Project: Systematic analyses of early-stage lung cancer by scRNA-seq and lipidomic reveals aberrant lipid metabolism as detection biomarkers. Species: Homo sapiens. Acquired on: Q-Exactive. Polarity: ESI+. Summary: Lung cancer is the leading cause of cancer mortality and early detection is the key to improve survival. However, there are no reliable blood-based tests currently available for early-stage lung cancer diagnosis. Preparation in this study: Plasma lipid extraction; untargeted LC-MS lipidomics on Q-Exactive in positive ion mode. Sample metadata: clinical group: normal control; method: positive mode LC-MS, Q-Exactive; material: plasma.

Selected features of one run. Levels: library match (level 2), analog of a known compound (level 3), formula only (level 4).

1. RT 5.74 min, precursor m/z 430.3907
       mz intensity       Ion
  430.390       100 C25H52NO4+ (precursor)
  298.284         7
  297.279        56 C19H37O2+ loss of C6H15NO2
  174.149        35 C9H20NO2+
  156.138        14 C9H18NO+
  116.108         5 C6H14NO+
  109.102         6  C8H13+
   98.097        16 C6H12N+
   95.086         9  C7H11+
   85.102        10  C6H13+
   83.086         6  C6H11+
   81.071         8   C6H9+
   71.086        14  C5H11+
   57.071        13   C4H9+
Assignment: Ion C25H52NO4+, likely [M+H]+ of C25H51NO4; structure open. Likely class: Fatty Acyls. Estimated probability 0.96.
Candidates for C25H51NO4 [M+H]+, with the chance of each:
- CCCCCCCCCCCCCCCC(=O)OC(C)CN(CC(C)O)CC(C)O (in silico), p=19%
- not listed, p=81%

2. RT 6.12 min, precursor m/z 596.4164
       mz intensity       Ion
  543.370         4 C33H51O6+ loss of 2 H2O + NH3
  404.360        12
  403.358        46 C27H47O2+ loss of C6H11NO6
  161.060         5 C10H9O2+
  141.018        11 C6H5O4+
  137.060       100 C8H9O2+
   97.102         5  C7H13+
   91.931        10
   59.061        10
Assignment: Ion C33H58NO8+, likely [M+NH4]+ of C33H54O8; structure open. Estimated probability 0.97.

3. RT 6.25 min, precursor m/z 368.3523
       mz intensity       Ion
  368.353       100 C23H46NO2+ (precursor)
  337.331         7
  336.326        39 C22H42NO+ loss of CH4O
  319.301         3 C22H39O+ loss of CH7NO
  111.117         5  C8H15+
  109.101         8  C8H13+
   97.102        14  C7H13+
   95.086        14  C7H11+
   83.086        18  C6H11+
   81.071        10   C6H9+
   69.071        21   C5H9+
   67.055         6   C5H7+
   57.071         6   C4H9+
   55.055         8   C4H7+
Assignment: Ion C23H46NO2+, likely [M+H]+ of C23H45NO2; structure open. Estimated probability 0.93.

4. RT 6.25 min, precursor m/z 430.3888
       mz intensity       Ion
  430.389       100 C25H52NO4+ (precursor)
  392.341         7
  391.338        14
  297.279        33 C19H37O2+ loss of C6H15NO2
  175.153         7
  174.149        85 C9H20NO2+
  156.138        31 C9H18NO+
  116.107         9 C6H14NO+
  114.092         6 C6H12NO+
   98.097        32 C6H12N+
   85.102         6  C6H13+
   81.071         6   C6H9+
   71.086         8  C5H11+
   57.071         6   C4H9+
Assignment: Ion C25H52NO4+, likely [M+H]+ of C25H51NO4; structure open. Likely class: Fatty Acyls. Estimated probability 0.96.
Candidates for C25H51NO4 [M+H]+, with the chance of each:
- CCCCCCCCCCCCCCCC(=O)OC(C)CN(CC(C)O)CC(C)O (in silico), p=19%
- not listed, p=81%

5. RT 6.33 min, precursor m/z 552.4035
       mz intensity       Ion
  552.403        51 C28H59NO7P+ (precursor)
  534.391         7
  184.074       100
  125.000        13 C2H6O4P+
  104.108        81 C5H14NO+
   86.097        29 C5H12N+
   60.082         8 C3H10N+
   59.061         4
Assignment: lysophosphatidylcholine; LPC 20:0; C28H58NO7P; [M+H]+.

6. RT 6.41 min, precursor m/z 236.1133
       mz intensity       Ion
  195.159         5
  195.037         5
  159.065       100 C7H11O4+ loss of C2H7NO2
  157.120         4
  132.139         4
  119.127         7
  118.123        72
  116.968         8
  113.060        17 C6H9O2+ loss of C3H9NO4
  104.071         7
  103.076         4 C5H11O2+ loss of C4H7NO4
   91.932        18
   86.097         5
   57.034         8 C3H5O+ loss of C6H13NO5
Assignment: The ion is C9H18NO6+. Estimated probability 0.98.

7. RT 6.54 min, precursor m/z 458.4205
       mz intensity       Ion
  458.421       100 C27H56NO4+ (precursor)
  325.311        47 C21H41O2+ loss of C6H15NO2
  174.149        31 C9H20NO2+
  156.139        12 C9H18NO+
  116.108         8 C6H14NO+
  111.044         7 C6H7O2+
   98.097        18 C6H12N+
   95.086         9  C7H11+
   91.928         7
   85.102        18  C6H13+
   81.071         7   C6H9+
   71.086        19  C5H11+
   59.061        27
   57.071        20   C4H9+
Assignment: The ion is C27H56NO4+. Likely class: Fatty Acyls. Estimated probability 0.98.

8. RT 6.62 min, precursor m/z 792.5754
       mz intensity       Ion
  774.563         7 C42H81NO9P+ loss of H2O
  756.555         5 C42H79NO8P+ loss of 2 H2O
  341.237        12 C22H31NO2+•
  184.074       100
  125.000         9 C2H6O4P+
   86.097        18 C5H12N+
Assignment: [M+H]+ of PC 34:1;O2, C42H82NO10P. Estimated probability 0.93.

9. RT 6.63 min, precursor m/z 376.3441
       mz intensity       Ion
  359.316        10
  342.309        20
  341.305       100 C21H41O3+ loss of H2O + NH3
  267.268        29 C18H35O+ loss of C3H11NO3
  123.117         9  C9H15+
  109.102        19  C8H13+
   97.102        16  C7H13+
   95.086        33  C7H11+
   85.102        26  C6H13+
   83.086        15  C6H11+
   81.071        18   C6H9+
   71.086        46  C5H11+
   67.055        11
   57.071        35
Assignment: Tentative: MG 18:0 (C21H42O4, [M+NH4]+).

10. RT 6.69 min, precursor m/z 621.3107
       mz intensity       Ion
  621.312        63 C33H51O7P2+ (precursor)
  565.249        39 C29H43O7P2+ loss of C4H8
  509.186        55 C25H35O7P2+ loss of C8H16
  453.124        30 C21H27O7P2+ loss of C12H24
  397.060        11 C17H19O7P2+
  335.177        24
  279.115        41
  271.206        18 C19H27O+
  241.063        18 C11H14O4P+
  223.052       100
  215.144        11 C15H19O+
  159.081        12 C11H11O+
  147.117        16 C11H15+
   57.071        37   C4H9+
Assignment: The ion is C33H51O7P2+. Likely class: Benzene and substituted derivatives. Estimated probability 0.98.

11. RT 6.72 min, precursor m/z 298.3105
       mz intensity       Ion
  298.312       100 C19H40NO+ (precursor)
  130.123         1 C7H16NO+ loss of C12H24
  116.107         2 C6H14NO+ loss of C13H26
  102.092         7 C5H12NO+ loss of C14H28
   97.102         1  C7H13+
   91.931         1
   88.076         2 C4H10NO+
   85.102         3  C6H13+
   71.086         4  C5H11+
   58.030         2 C2H4NO+
   57.071         6   C4H9+
Assignment: Ion C19H40NO+, likely [M+H]+ of C19H39NO; structure open. Likely class: Fatty Acyls. Estimated probability 0.99.
Candidates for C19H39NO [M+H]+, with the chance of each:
- N-methyloctadecanamide, CCCCCCCCCCCCCCCCCC(=O)NC, p=49%
- nonadecanamide, CCCCCCCCCCCCCCCCCCC(N)=O, p=7%
- not listed, p=44%

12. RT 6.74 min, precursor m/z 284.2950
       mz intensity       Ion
  284.295       100 C18H38NO+ (precursor)
  164.921         1
  154.121         1
   91.930         3
   89.060         1
   88.076         1 C4H10NO+ loss of C14H28
   85.102         3 C6H13+ loss of C12H25NO
   71.086         5  C5H11+
   60.045        18 C2H6NO+
   57.071         5   C4H9+
Assignment: Ion C18H38NO+, likely [M+H]+ of C18H37NO; structure open. Estimated probability 0.98.
Candidates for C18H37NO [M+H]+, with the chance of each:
- N-hexadecylacetamide, CCCCCCCCCCCCCCCCNC(C)=O, p=40%
- not listed, p=60%

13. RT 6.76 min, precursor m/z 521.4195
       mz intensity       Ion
  521.421        75 C32H57O5+ (precursor)
  503.410        51 C32H55O4+ loss of H2O
  391.357        34 C26H47O2+ loss of C6H10O3
  129.055        43 C6H9O3+
  111.045        78 C6H7O2+
  101.060       100 C5H9O2+
   97.102        39  C7H13+
   95.086        59  C7H11+
   83.086        42  C6H11+
   83.050        36  C5H7O+
   81.071        58   C6H9+
   69.071        47   C5H9+
   67.055        38   C5H7+
   55.055        37   C4H7+
Assignment: Formula only (level 4): ion C32H57O5+; adduct uncertain.

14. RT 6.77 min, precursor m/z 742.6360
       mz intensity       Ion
  708.604        14
  707.600        36 C47H79O4+ loss of H2O + NH3
  442.342        16
  441.339       100 C29H45O3+
  440.342        13 C25H46NO5+
  382.302        14
  341.305        24 C21H41O3+
  157.067        56
  101.041        84
  100.045        15
   95.086        20  C7H11+
   81.071        13   C6H9+
   71.086        17  C5H11+
   57.071        19   C4H9+
Assignment: diacylglycerol; DG 18:0_26:6; C47H80O5; [M+NH4]+.

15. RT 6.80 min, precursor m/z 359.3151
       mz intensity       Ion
  342.309        18
  341.306       100 C21H41O3+ loss of H2O
  267.269        34 C18H35O+ loss of C3H8O3
  123.117        12  C9H15+
  109.102        25  C8H13+
   97.102        28  C7H13+
   95.086        52  C7H11+
   85.102        45  C6H13+
   83.086        21  C6H11+
   81.071        37   C6H9+
   71.086        68  C5H11+
   69.071        15   C5H9+
   67.055        18   C5H7+
   57.071        52   C4H9+
Assignment: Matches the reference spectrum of MG 18:0: C21H42O4, ion [M+H]+. The spectrum gives chain length, not branching or attachment site. Belongs to monoacylglycerol.

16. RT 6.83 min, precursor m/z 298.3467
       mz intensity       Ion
  298.347       100 C20H44N+ (precursor)
  130.123         2
  105.091         1
  102.092         7
   91.934         2
   91.929         3
   88.076         3
   87.045         2
   85.102        16  C6H13+
   83.086         1  C6H11+
   71.086        27  C5H11+
   69.071         2   C5H9+
   58.030         2
   57.071        27   C4H9+
Assignment: The ion is C20H44N+. Likely class: Organonitrogen compounds. Estimated probability 1.00.

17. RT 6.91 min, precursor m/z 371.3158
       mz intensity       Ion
  311.292        10
  302.939         7
  147.065        65 C6H11O4+
  129.055       100 C6H9O3+
  111.045        58 C6H7O2+
  101.060        68 C5H9O2+
   91.929        25
   90.977        19
   85.102         6
   83.050        14  C5H7O+
   71.086        36  C5H11+
   59.061        12
   57.071        31   C4H9+
   55.055         6   C4H7+
Assignment: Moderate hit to Di(2-ethylhexyl) adipate, CCCCC(CC)COC(=O)CCCCC(=O)OCC(CC)CCCC; C22H42O4 as [M+H]+. The formula is firmer than the structure.

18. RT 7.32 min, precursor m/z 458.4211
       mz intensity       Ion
  458.421       100 C27H56NO4+ (precursor)
  326.313         5
  325.310        36 C21H41O2+ loss of C6H15NO2
  174.149        72 C9H20NO2+
  156.139        30 C9H18NO+
  116.107         8 C6H14NO+
  114.092         7 C6H12NO+
   98.097        25 C6H12N+
   95.086         5  C7H11+
   91.930         5
   85.102         7  C6H13+
   81.071         6   C6H9+
   71.086        11  C5H11+
   57.071        11   C4H9+
Assignment: The ion is C27H56NO4+. Likely class: Fatty Acyls. Estimated probability 0.98.

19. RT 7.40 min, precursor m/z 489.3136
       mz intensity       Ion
  489.311        40 C29H46O4P+ (precursor)
  434.254         5
  433.251        55 C25H38O4P+ loss of C4H8
  378.191        14
  377.189       100 C21H30O4P+ loss of C8H16
  321.125        62 C17H22O4P+ loss of C12H24
  265.063        84 C13H14O4P+
  165.092         7
   91.932        16
   88.113        34
   59.061        25
   57.071        22   C4H9+
Assignment: Ion C29H46O4P+, likely [M+H]+ of C29H45O4P; structure open. Likely class: Organic phosphoric acids and derivatives. Estimated probability 0.94.
Candidates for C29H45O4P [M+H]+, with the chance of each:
- bis(2,4-ditert-butylphenyl) methyl phosphate, COP(=O)(Oc1ccc(C(C)(C)C)cc1C(C)(C)C)Oc1ccc(C(C)(C)C)cc1C(C)(C)C, p=30%
- Cc1cc(C(C)(C)C)c(OP(=O)(O)Oc2ccc(C(C)(C)C)cc2C(C)(C)C)c(C(C)(C)C)c1 (in silico), p=8%
- not listed, p=62%

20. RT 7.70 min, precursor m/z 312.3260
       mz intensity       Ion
  312.327       100 C20H42NO+ (precursor)
  268.300         1 C18H38N+ loss of C2H4O
  224.084         1
  143.015         1
  130.157         1
  103.076         3
   95.086         1  C7H11+
   91.930         2
   91.055         1
   73.029         1
   71.086         5  C5H11+
   60.045        20 C2H6NO+
   59.050         2  C3H7O+
   57.071         7   C4H9+
Assignment: The ion is C20H42NO+. Possibly formed in the source. Estimated probability 0.99.

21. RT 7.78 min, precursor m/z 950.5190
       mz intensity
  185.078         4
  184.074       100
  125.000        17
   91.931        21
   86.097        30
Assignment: Unassigned.

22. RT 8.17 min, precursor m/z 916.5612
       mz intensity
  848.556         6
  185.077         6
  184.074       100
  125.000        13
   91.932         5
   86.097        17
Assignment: Not annotated.

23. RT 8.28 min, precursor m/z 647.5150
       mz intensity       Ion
  184.074       100
  125.000         7 C2H6O4P+
   91.931        14
   88.113        22 C5H14N+
   86.097        17 C5H12N+
Assignment: [M+H]+ of SM 30:1;O2, C35H71N2O6P (rule-based lipid annotation). Sum composition; the individual chains are not resolved.

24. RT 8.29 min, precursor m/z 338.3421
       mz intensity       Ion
  338.342       100 C22H44NO+ (precursor)
  321.316        21 C22H41O+ loss of NH3
  303.305        13 C22H39+ loss of H2O + NH3
  135.117        12 C10H15+
  121.102        12  C9H13+
  111.117        14  C8H15+
  109.102        11  C8H13+
   97.102        32  C7H13+
   95.086        18  C7H11+
   83.086        37  C6H11+
   81.071        18   C6H9+
   71.086        19  C5H11+
   69.071        37   C5H9+
   57.071        18   C4H9+
Assignment: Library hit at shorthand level: FA 22:1 amide | C22H43NO | [M+H]+. The chain is known only by its carbons and double bonds.

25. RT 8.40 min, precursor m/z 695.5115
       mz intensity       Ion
  695.511       100 C37H73N2NaO6P+ (precursor)
  637.436        12 C33H63N2NaO6P+ loss of C4H10
  636.439        50 C34H64NNaO6P+ loss of C3H9N
  513.449        18
  512.445        77 C32H59NNaO2+ loss of C5H14NO4P
  290.158         3
  146.982        42
   91.931        13
   86.097        52 C5H12N+
   85.029         3 C4H5O2+
   81.070         4   C6H9+
   59.061        67 C2H7N2+
Assignment: Ion C37H73N2NaO6P+, likely [M+Na]+ of C37H73N2O6P; structure open. Likely class: Sphingolipids. Estimated probability 0.97.

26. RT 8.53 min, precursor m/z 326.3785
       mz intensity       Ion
  326.378       100 C22H48N+ (precursor)
  133.126         1
  130.870         1
  103.076         9
   98.984         2
   91.932         5
   89.060         4
   85.102        12  C6H13+
   71.086        24  C5H11+
   59.061         2
   57.071        22   C4H9+
Assignment: The ion is C22H48N+. Likely class: Organonitrogen compounds. Estimated probability 0.95.

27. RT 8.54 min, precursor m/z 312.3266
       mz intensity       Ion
  312.327       100 C20H42NO+ (precursor)
  209.117         1
  103.076         1
   91.933         3
   89.060         1
   85.102         1  C6H13+
   71.086         4  C5H11+
   60.045        18 C2H6NO+
   59.061         1
   59.050         1  C3H7O+
   57.071         5   C4H9+
Assignment: Ion C20H42NO+, likely [M+H]+ of C20H41NO; structure open. Estimated probability 0.98.
Candidates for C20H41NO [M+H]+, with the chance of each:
- N-octadecylacetamide, CCCCCCCCCCCCCCCCCCNC(C)=O, p=55%
- not listed, p=45%

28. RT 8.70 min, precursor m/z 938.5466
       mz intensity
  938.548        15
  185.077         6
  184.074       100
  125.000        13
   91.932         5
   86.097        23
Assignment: No annotation.

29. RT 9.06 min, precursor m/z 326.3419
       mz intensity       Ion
  326.342       100 C21H44NO+ (precursor)
  284.331         2 C19H42N+ loss of C2H2O
  103.076         1
   85.102         1  C6H13+
   74.061        17 C3H8NO+
   71.086         2  C5H11+
   57.071         3   C4H9+
   56.050         1  C3H6N+
Assignment: Ion C21H44NO+, likely [M+H]+ of C21H43NO; structure open. Estimated probability 0.95.
Candidates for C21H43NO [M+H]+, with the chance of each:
- N-methyl-N-octadecylacetamide, CCCCCCCCCCCCCCCCCCN(C)C(C)=O, p=48%
- not listed, p=52%

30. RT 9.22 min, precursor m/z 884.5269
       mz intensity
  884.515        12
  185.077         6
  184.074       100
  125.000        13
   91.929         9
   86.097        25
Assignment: Unknown.
